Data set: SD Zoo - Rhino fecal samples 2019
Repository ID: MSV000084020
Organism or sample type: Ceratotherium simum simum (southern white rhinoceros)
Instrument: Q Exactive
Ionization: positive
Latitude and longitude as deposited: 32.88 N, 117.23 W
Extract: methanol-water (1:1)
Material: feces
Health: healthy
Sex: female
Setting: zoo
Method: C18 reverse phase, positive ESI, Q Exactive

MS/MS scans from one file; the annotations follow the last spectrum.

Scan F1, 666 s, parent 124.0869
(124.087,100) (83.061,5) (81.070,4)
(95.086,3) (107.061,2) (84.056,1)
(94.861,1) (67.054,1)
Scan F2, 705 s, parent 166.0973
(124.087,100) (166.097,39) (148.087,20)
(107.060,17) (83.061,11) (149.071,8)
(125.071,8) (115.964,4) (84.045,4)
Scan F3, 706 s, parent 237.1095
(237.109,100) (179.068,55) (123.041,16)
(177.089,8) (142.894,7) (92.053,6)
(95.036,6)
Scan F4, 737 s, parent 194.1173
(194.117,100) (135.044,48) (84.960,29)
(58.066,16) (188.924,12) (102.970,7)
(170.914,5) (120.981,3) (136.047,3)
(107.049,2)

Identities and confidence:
F1 (124.0869): Ion formula C6H10N3+; adduct and structure open.
Peaks:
  67.054: C5H7+
  83.061: C4H7N2+
  84.056: C3H6N3+
  107.061: C6H7N2+
  124.087: C6H10N3+ precursor
F2 (166.0973): Ion formula C8H12N3O+; adduct and structure open.
Peaks:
  83.061: C4H7N2+
  84.045: C4H6NO+
  107.060: C6H7N2+
  124.087: C6H10N3+
  125.071: C6H9N2O+
  148.087: C8H10N3+
  149.071: C8H9N2O+
  166.097: C8H12N3O+ precursor
F3 (237.1095): Likely formula C11H18O4 ([M+Na]+, ion C11H18NaO4+).
Peaks:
  123.041: C5H8NaO2+
  177.089: C9H14NaO2+
  179.068: C8H12NaO3+
  237.109: C11H18NaO4+ precursor
F4 (194.1173): Ion formula C11H16NO2+; adduct and structure open.
Chance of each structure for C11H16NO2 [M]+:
  (4-carboxyphenyl)methyl-trimethylazanium, C[N+](C)(C)Cc1ccc(C(=O)O)cc1 32%
  (3-carboxyphenyl)methyl-trimethylazanium, C[N+](C)(C)Cc1cccc(C(=O)O)c1 5%
  something else 63%
Peaks:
  58.066: C3H8N+
  107.049: C7H7O+
  135.044: C8H7O2+
  194.117: C11H16NO2+ precursor
